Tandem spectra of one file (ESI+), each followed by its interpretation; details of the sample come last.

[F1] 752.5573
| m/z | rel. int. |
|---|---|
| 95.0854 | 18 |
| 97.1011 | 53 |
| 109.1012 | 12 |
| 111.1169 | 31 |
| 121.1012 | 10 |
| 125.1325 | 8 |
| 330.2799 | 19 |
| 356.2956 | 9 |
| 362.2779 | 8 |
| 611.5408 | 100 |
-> [M+H]+ of PE O-38:5, C43H78NO7P. Confidence 0.93. Observed at 1236 s.
Peak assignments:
- 611.5408 C41H71O3+
- 356.2956 C24H38NO+
- 330.2799 C22H36NO+
- 125.1325 C9H17+
- 121.1012 C9H13+
- 111.1169 C8H15+
- 109.1012 C8H13+
- 97.1011 C7H13+
- 95.0854 C7H11+

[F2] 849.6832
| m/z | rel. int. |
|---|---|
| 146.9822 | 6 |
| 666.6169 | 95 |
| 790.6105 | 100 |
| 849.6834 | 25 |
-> [M+Na]+ of SM 43:2;O2, C48H95N2O6P. Confidence 0.99. Observed at 1421 s.
Peak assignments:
- 849.6834 C48H95N2NaO6P+ (precursor)
- 790.6105 C45H86NNaO6P+
- 146.9822 C2H5NaO4P+

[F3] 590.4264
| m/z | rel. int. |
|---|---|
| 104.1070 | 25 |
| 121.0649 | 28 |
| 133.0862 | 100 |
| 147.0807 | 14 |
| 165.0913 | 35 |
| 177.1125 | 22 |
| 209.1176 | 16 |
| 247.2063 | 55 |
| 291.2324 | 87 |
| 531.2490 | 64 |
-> Ion formula C31H60NO9+; adduct and structure open. Likely class: Phenol ethers. Confidence 0.98. Observed at 399 s.
Peak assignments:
- 291.2324 C19H31O2+
- 247.2063 C17H27O+
- 209.1176 C12H17O3+
- 165.0913 C10H13O2+
- 147.0807 C10H11O+
- 121.0649 C8H9O+

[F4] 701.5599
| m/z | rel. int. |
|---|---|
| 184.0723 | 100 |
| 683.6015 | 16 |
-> sphingomyelin; SM 34:2;O2; C39H77N2O6P; [M+H]+. Sum composition; the individual chains are not resolved. Observed at 1017 s.

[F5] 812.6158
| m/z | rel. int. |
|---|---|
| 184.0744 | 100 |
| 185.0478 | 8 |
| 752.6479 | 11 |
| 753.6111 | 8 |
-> Lipid: PC 38:3 (C46H86NO8P, [M+H]+). Observed at 1266 s.
Peak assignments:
- 184.0744 C5H15NO4P+

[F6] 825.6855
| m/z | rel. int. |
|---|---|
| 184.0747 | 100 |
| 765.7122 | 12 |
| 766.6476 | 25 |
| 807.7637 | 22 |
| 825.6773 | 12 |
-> Formula only (level 4): ion C48H94N2O6P+; adduct uncertain. Observed at 1367 s.
Peak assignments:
- 825.6773 C48H94N2O6P+ (precursor)
- 766.6476 C46H89NO5P+

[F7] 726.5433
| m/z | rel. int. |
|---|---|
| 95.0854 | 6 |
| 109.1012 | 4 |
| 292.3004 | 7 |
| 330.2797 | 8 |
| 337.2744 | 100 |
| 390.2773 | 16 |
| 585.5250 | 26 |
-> C41H77NO7P+; most likely C41H76NO7P as [M+H]+. No structure assigned. Likely class: Glycerophospholipids. Confidence 0.97. Observed at 1234 s.
Peak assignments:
- 585.5250 C39H69O3+
- 390.2773 C20H41NO4P+
- 337.2744 C21H37O3+
- 330.2797 C22H36NO+
- 292.3004 C20H38N+
- 109.1012 C8H13+
- 95.0854 C7H11+

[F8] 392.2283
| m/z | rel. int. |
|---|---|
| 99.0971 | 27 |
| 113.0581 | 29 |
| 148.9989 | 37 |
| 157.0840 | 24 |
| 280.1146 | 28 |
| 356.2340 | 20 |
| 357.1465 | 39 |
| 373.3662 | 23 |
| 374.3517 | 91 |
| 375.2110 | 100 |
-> No confident match or formula. Observed at 602 s.

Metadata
Source: Homo sapiens
Acquired on: LTQ Velos ETD
Method: LC-MS/MS lipidomics positive mode
Clinical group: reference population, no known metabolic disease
Material: blood plasma
Data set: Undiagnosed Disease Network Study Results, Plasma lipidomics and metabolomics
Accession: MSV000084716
